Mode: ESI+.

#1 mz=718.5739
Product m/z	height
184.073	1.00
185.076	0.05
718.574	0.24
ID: Lipid: PC O-32:1 (C40H80NO7P, [M+H]+). Eluted at 17.1 min.
Peaks:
184.073: C5H15NO4P+
718.574: C40H81NO7P+ (precursor)

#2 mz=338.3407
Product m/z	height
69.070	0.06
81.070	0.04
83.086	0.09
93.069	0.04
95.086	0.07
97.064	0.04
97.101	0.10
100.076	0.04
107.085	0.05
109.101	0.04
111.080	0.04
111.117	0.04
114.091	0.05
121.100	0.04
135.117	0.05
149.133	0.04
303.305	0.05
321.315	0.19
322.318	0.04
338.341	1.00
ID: Ion C22H44NO+, likely [M+H]+ of C22H43NO; structure open. Estimated probability 0.95. Eluted at 16.8 min.
Peaks:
69.070: C5H9+
81.070: C6H9+
83.086: C6H11+
93.069: C7H9+
95.086: C7H11+
97.064: C6H9O+
97.101: C7H13+
100.076: C5H10NO+
107.085: C8H11+
109.101: C8H13+
111.080: C7H11O+
111.117: C8H15+
114.091: C6H12NO+
121.100: C9H13+
135.117: C10H15+
149.133: C11H17+
303.305: C22H39+ (loss of H2O + NH3)
321.315: C22H41O+ (loss of NH3)
338.341: C22H44NO+ (precursor)

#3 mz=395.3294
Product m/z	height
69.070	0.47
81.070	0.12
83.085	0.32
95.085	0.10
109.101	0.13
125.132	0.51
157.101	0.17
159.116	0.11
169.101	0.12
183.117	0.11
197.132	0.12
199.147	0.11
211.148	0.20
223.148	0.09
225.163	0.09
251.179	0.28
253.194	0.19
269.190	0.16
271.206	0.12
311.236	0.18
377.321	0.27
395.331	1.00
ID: Composition C28H43O+; not identified further. Class: Steroids and steroid derivatives. Estimated probability 1.00. Eluted at 16.2 min.
Peaks:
69.070: C5H9+
81.070: C6H9+
83.085: C6H11+
95.085: C7H11+
109.101: C8H13+
125.132: C9H17+
157.101: C12H13+
159.116: C12H15+
169.101: C13H13+
183.117: C14H15+
197.132: C15H17+
199.147: C15H19+
211.148: C16H19+
223.148: C17H19+
225.163: C17H21+
251.179: C19H23+
253.194: C19H25+
269.190: C19H25O+
271.206: C19H27O+
311.236: C22H31O+ (loss of C6H12)
377.321: C28H41+ (loss of H2O)
395.331: C28H43O+ (precursor)
Structure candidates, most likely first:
CC(C)C(C)C=CC(C)C1CC=C2C3=C(CCC21C)C1(C)CCC(O)CC1=CC3 as [M+H]+ (0.21)
Cerevisterol, CC(C)C(C)C=CC(C)C1CCC2C3=CC(O)C4(O)CC(O)CCC4(C)C3CCC21C as [M+H-2H2O]+ (0.05)
Ergosta-4,6,8,22E-tetraen-11beta-OL, CC(C)C(C)C=CC(C)C1CCC2C3=C(C(O)CC21C)C1(C)CCCC=C1C=C3 as [M+H]+ (0.04)
5,6-Epoxyergosterol, CC(C)C(C)C=CC(C)C1CCC2C3=CC4OC45CC(O)CCC5(C)C3CCC21C as [M+H-H2O]+ (0.03)
not listed (0.67)

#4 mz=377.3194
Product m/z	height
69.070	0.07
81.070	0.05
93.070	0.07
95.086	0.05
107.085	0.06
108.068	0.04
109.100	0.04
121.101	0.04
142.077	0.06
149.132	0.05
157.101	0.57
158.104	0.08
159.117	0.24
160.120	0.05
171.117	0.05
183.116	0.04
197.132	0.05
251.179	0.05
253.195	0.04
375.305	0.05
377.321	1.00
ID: Composition C28H41+; not identified further. Estimated probability 0.99. Eluted at 16.0 min.
Peaks:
69.070: C5H9+
81.070: C6H9+
93.070: C7H9+
95.086: C7H11+
107.085: C8H11+
109.100: C8H13+
121.101: C9H13+
149.132: C11H17+
157.101: C12H13+
159.117: C12H15+
171.117: C13H15+
183.116: C14H15+
197.132: C15H17+
251.179: C19H23+
253.195: C19H25+
377.321: C28H41+ (precursor)
Structure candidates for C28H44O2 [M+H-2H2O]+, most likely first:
CC1=C(C=CC2=CCCC3(C)C2CCC3C(C)C=CC(C)C(C)C)CC(O)CC1O (0.06)
CC(C)C(C)C=CC(C)C1CCC2C3=C(CCC21C)C1(C)CCC(O)CC1(O)C=C3 (in silico) (0.05)
not listed (0.89)

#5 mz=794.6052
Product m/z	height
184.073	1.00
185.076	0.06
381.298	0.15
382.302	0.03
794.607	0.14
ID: Lipid: PC O-38:5 (C46H84NO7P, [M+H]+). Eluted at 15.7 min.
Peaks:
184.073: C5H15NO4P+
381.298: C23H41O4+
794.607: C46H85NO7P+ (precursor)

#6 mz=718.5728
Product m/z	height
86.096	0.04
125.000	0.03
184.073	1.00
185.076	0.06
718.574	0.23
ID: Lipid: PC O-32:1 (C40H80NO7P, [M+H]+). Eluted at 16.5 min.
Peaks:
184.073: C5H15NO4P+
718.574: C40H81NO7P+ (precursor)

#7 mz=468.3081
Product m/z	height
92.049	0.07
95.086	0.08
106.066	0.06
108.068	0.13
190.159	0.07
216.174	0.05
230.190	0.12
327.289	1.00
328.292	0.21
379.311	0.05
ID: [M+H]+ of LPE 17:0, C22H46NO7P (rule-based lipid annotation). Eluted at 21.9 min.
Peaks:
92.049: C6H6N+
95.086: C7H11+
106.066: C7H8N+
190.159: C13H20N+
216.174: C15H22N+
230.190: C16H24N+
327.289: C20H39O3+

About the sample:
Organism or sample type: Spongionella (sponge)
Material: frozen sponge tissue
Method: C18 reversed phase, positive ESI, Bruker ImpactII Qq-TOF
Extract: dichloromethane-methanol (1:1)
Setting: Solomon Islands
Title: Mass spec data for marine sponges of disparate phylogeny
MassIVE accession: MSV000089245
